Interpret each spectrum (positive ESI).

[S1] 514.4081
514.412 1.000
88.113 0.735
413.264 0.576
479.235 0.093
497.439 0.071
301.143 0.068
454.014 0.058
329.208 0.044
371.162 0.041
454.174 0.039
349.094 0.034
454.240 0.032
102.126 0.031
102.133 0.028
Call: Unassigned. RT = 987 s

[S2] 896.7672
896.768 1.000 [C57H102NO6+ (precursor)]
551.503 0.398 [C35H67O4+]
623.503 0.164 [C41H67O4+]
879.743 0.049 [C57H99O6+ (loss of NH3)]
311.236 0.020 [C22H31O+]
313.273 0.019 [C19H37O3+]
239.239 0.009
811.603 0.009
Call: Lipid: TG 54:6 (C57H98O6, [M+NH4]+). Only the total of carbons and double bonds is known. RT = 618 s

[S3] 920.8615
920.852 1.000
797.786 0.253
826.822 0.130 [C52H108NO5+ (loss of C6H6O)]
621.586 0.064
647.598 0.062 [C42H79O4+]
549.497 0.048
661.623 0.042
633.577 0.041
649.608 0.033
648.611 0.032
885.787 0.031
833.578 0.031
675.615 0.027 [C43H81NO4+•]
689.619 0.024
Call: Formula only (level 4): ion C58H114NO6+; adduct uncertain. RT = 661 s

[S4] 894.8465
894.848 1.000 [C56H112NO6+ (precursor)]
607.564 0.668 [C39H75O4+]
579.534 0.328 [C37H71O4+]
649.611 0.016
621.581 0.015
Call: [M+NH4]+ of TG 53:0, C56H108O6 (rule-based lipid annotation). RT = 668 s

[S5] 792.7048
792.707 1.000 [C49H94NO6+ (precursor)]
651.533 0.714
521.456 0.408 [C33H61O4+]
549.489 0.146 [C35H65O4+]
519.438 0.135 [C33H59O4+]
551.501 0.132 [C35H67O4+]
547.473 0.107 [C35H63O4+]
734.565 0.098
495.444 0.076
493.427 0.048 [C31H57O4+]
313.275 0.030 [C19H37O3+]
184.071 0.027
575.512 0.025
775.665 0.023
Call: Lipid: TG 46:2 (C49H90O6, [M+NH4]+). Only the total of carbons and double bonds is known. RT = 595 s

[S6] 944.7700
944.768 1.000 [C61H102NO6+ (precursor)]
599.502 0.146 [C39H67O4+]
623.503 0.118 [C41H67O4+]
671.503 0.040 [C45H67O4+]
927.741 0.035 [C61H99O6+ (loss of NH3)]
313.274 0.022 [C19H37O3+]
886.671 0.017
203.180 0.009 [C15H23+]
625.520 0.009 [C41H69O4+]
601.517 0.009 [C39H69O4+]
311.237 0.007 [C22H31O+]
269.228 0.006
287.237 0.006
673.576 0.006
Call: Lipid: TG 58:10 (C61H98O6, [M+NH4]+). Sum composition; the individual chains are not resolved. RT = 599 s

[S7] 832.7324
832.736 1.000 [C52H98NO6+ (precursor)]
561.486 0.264 [C36H65O4+]
547.470 0.103 [C35H63O4+]
535.472 0.099 [C34H63O4+]
575.505 0.084 [C37H67O4+]
814.802 0.068
184.073 0.058 [C9H12O4+•]
533.449 0.045
573.489 0.030 [C37H65O4+]
773.509 0.027
649.506 0.022
589.515 0.019
311.257 0.014 [C19H35O3+]
559.466 0.013
Call: Ion C52H98NO6+, likely [M+NH4]+ of C52H94O6; structure open. Likely class: Glycerolipids. (p = 0.93). RT = 606 s

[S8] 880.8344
880.834 1.000 [C55H110NO6+ (precursor)]
579.535 0.757 [C37H71O4+]
607.567 0.299 [C39H75O4+]
593.549 0.084 [C38H73O4+]
551.503 0.029
Call: Level 3: TG 52:0 | C55H106O6 | [M+NH4]+. RT = 660 s

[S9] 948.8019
948.796 1.000 [C61H106NO6+ (precursor)]
627.532 0.147 [C41H71O4+]
603.530 0.100
931.768 0.059
647.499 0.052
341.304 0.027 [C21H41O3+]
651.530 0.017
287.236 0.014 [C20H31O+]
197.081 0.011 [C10H13O4+]
203.178 0.011 [C15H23+]
269.227 0.011 [C20H29+]
649.521 0.009 [C43H69O4+]
605.550 0.008 [C39H73O4+]
311.239 0.007
Call: Level 3: TG 58:8 | C61H102O6 | [M+NH4]+. RT = 622 s

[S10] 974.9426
647.631 1.000 [C43H83O3+]
974.939 0.856 [C63H124NO5+ (precursor)]
619.602 0.402 [C41H79O3+]
591.568 0.121 [C39H75O3+]
957.922 0.118 [C63H121O5+ (loss of NH3)]
659.596 0.086
687.628 0.081
645.618 0.026 [C43H81O3+]
715.655 0.026
184.073 0.025
Call: Level 3: C63H120O5 | [M+NH4]+ | TG O-60:2 or isomer. Class: ether triacylglycerol. RT = 720 s

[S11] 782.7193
782.723 1.000 [C48H96NO6+ (precursor)]
509.456 0.402 [C32H61O4+]
537.486 0.381 [C34H65O4+]
523.470 0.376 [C33H63O4+]
723.494 0.104
599.501 0.070
184.073 0.059
551.504 0.056 [C35H67O4+]
495.441 0.040 [C31H59O4+]
565.520 0.030 [C36H69O4+]
577.516 0.022
481.421 0.015
146.982 0.012
Call: Level 3: TG 45:0 | C48H92O6 | [M+NH4]+. RT = 611 s

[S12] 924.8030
924.797 1.000 [C59H106NO6+ (precursor)]
579.533 0.534 [C37H71O4+]
623.502 0.148 [C41H67O4+]
651.533 0.126 [C43H71O4+]
907.771 0.089 [C59H103O6+ (loss of NH3)]
311.237 0.035 [C22H31O+]
293.226 0.019
313.273 0.016
341.304 0.015
921.844 0.013
Call: triacylglycerol; TG 56:6; C59H102O6; [M+NH4]+. RT = 630 s

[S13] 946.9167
619.601 1.000 [C41H79O3+]
946.912 0.638 [C61H120NO5+ (precursor)]
659.595 0.124
929.885 0.090 [C61H117O5+ (loss of NH3)]
591.568 0.077 [C39H75O3+]
647.628 0.034
617.590 0.026
Call: Ion C61H120NO5+, likely [M+NH4]+ of C61H116O5; structure open. Likely class: Glycerolipids. (p = 1.00). RT = 702 s

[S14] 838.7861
838.787 1.000 [C52H104NO6+ (precursor)]
551.503 0.410 [C35H67O4+]
565.518 0.358 [C36H69O4+]
579.534 0.227 [C37H71O4+]
537.485 0.110 [C34H65O4+]
593.549 0.026 [C38H73O4+]
653.544 0.019
761.503 0.015
791.554 0.011
697.507 0.009
523.472 0.008
Call: Lipid: TG 49:0 (C52H100O6, [M+NH4]+). Only the total of carbons and double bonds is known. RT = 639 s

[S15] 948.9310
948.931 1.000 [C61H122NO5+ (precursor)]
619.603 0.542 [C41H79O3+]
621.618 0.418 [C41H81O3+]
591.572 0.205 [C39H75O3+]
931.895 0.105
647.630 0.093 [C43H83O3+]
661.611 0.078
649.649 0.076 [C43H85O3+]
675.672 0.071
605.562 0.061
931.928 0.056
675.641 0.045
909.890 0.040
909.925 0.030 [C59H121O5+ (loss of C2HN)]
Call: Ion formula probably C61H122NO5+. RT = 724 s

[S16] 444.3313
444.332 1.000 [C24H46NO6+ (precursor)]
427.305 0.628 [C24H43O6+ (loss of NH3)]
315.180 0.391 [C16H27O6+ (loss of C8H19N)]
217.965 0.140
175.917 0.132
185.116 0.119
340.010 0.108
427.379 0.101
384.010 0.091
235.976 0.083
279.965 0.072
323.957 0.064
102.128 0.051
165.088 0.050
Call: Ion C24H46NO6+, likely [M+NH4]+ of C24H42O6; structure open. (p = 0.92). RT = 1126 s.
Possible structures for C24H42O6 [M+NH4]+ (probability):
- CC(C)(C)CC(C)(C)c1ccc(OCCOCCOCCOCCOCCO)cc1: 0.52
- something else: 0.48

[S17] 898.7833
898.777 1.000 [C57H104NO6+ (precursor)]
601.517 0.303 [C39H69O4+]
599.502 0.231 [C39H67O4+]
881.755 0.161 [C57H101O6+ (loss of NH3)]
552.505 0.150
553.509 0.130
625.509 0.086 [C40H67NO4+•]
551.501 0.060 [C35H67O4+]
624.505 0.044
603.534 0.036 [C39H71O4+]
863.743 0.015
623.503 0.015
895.906 0.012
575.502 0.012
Call: Precursor ion composition C57H104NO6+; no structure assigned. RT = 615 s

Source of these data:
Source: Mus musculus
Health: diabetic
Genotype: db/db
Material: retina
Enos background: +/+
Data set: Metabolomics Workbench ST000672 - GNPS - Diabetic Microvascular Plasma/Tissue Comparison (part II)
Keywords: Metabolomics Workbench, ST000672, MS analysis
